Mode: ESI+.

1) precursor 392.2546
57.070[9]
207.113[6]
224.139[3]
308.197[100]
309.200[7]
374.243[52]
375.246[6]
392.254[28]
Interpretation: Ion C21H34N3O4+, likely [M+H]+ of C21H33N3O4; structure open. Retention time: 12.3 min.
Peak assignments: 392.254 precursor | 374.243 C21H32N3O3+ loss of H2O | 308.197 C16H26N3O3+ loss of C5H8O | 207.113 C11H15N2O2+ loss of C10H19NO2 | 57.070 C4H9+
Candidates for C21H33N3O4 [M+H]+, with the chance of each: CC(C)(C)C(=O)Nc1cc(NC(=O)C(C)(C)C)c(O)c(NC(=O)C(C)(C)C)c1 (in silico) 0.19 | not listed 0.81

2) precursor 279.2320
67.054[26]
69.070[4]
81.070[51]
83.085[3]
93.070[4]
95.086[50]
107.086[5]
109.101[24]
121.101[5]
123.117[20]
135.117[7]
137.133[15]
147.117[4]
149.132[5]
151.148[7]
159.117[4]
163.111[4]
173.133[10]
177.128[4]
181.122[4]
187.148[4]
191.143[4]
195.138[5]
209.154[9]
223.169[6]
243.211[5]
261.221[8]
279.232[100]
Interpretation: The ion is C18H31O2+. Class: Fatty Acyls. Retention time: 12.6 min.
Peak assignments: 279.232 precursor | 261.221 C18H29O+ loss of H2O | 243.211 C18H27+ loss of 2 H2O | 223.169 C14H23O2+ loss of C4H8 | 209.154 C13H21O2+ loss of C5H10 | 195.138 C12H19O2+ loss of C6H12 | 191.143 C13H19O+ loss of C5H12O | 181.122 C11H17O2+ loss of C7H14 | 177.128 C12H17O+ loss of C6H14O | 163.111 C11H15O+ loss of C7H16O | 151.148 C11H19+ loss of C7H12O2 | 149.132 C11H17+ loss of C7H14O2 | 147.117 C11H15+ loss of C7H16O2 | 137.133 C10H17+ loss of C8H14O2 | 135.117 C10H15+ loss of C8H16O2 | 123.117 C9H15+ loss of C9H16O2 | 121.101 C9H13+ loss of C9H18O2 | 109.101 C8H13+ loss of C10H18O2 | 107.086 C8H11+ loss of C10H20O2 | 95.086 C7H11+ loss of C11H20O2 | 93.070 C7H9+ loss of C11H22O2 | 83.085 C6H11+ loss of C12H20O2 | 81.070 C6H9+ loss of C12H22O2 | 69.070 C5H9+ | 67.054 C5H7+

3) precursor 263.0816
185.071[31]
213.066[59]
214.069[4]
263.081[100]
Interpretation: Ion C16H11N2O2+, likely [M+H]+ of C16H10N2O2; structure open. Retention time: 12.3 min.
Peak assignments: 263.081 precursor | 213.066 C12H9N2O2+ loss of C4H2
Candidates for C16H10N2O2 [M+H]+, with the chance of each: furan-2-yl(9H-pyrido[3,4-b]indol-1-yl)methanone, O=C(c1ccco1)c1nccc2c1[nH]c1ccccc12 0.51 | furan-2-yl(pyrrolo[1,2-a]quinoxalin-4-yl)methanone, O=C(c1ccco1)c1nc2ccccc2n2cccc12 0.05 | not listed 0.44

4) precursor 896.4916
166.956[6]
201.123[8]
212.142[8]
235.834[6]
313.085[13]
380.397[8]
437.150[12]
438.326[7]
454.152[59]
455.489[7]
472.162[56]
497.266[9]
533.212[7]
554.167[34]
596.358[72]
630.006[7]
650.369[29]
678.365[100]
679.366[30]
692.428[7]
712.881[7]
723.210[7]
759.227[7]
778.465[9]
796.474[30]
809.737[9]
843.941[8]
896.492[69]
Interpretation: No confident match or formula. Retention time: 12.7 min.

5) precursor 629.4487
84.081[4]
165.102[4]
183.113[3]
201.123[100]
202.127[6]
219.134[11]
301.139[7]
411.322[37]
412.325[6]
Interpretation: Ion C32H61N4O8+, likely [M+H]+ of C32H60N4O8; structure open. Retention time: 12.3 min.
Peak assignments: 411.322 C23H43N2O4+ | 301.139 C13H21N2O6+ | 219.134 C9H19N2O4+ | 201.123 C9H17N2O3+ | 165.102 C9H13N2O+ | 84.081 C5H10N+
Candidates for C32H60N4O8 [M+H]+, with the chance of each: CC(C)CCCCCCCCCCC(=O)N(O)CCCCCNC(=O)CCC(=O)N(O)CCCCCNC(=O)CCC(=O)O 0.14 | CCCCCCCCCCCCCC(=O)N(O)CCCCCNC(=O)CCC(=O)N(O)CCCCCNC(=O)CCC(=O)O (in silico) 0.05 | not listed 0.81

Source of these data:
Species: Micromonospora chokoriensis
Mass spectrometer: Q Exactive
Run details: extract: Bligh and Dyer extraction, lower layer, methanol reconstituted; medium: A1 agar; method: Q Exactive
Title: Micromonospora DesFerrioxamines
MassIVE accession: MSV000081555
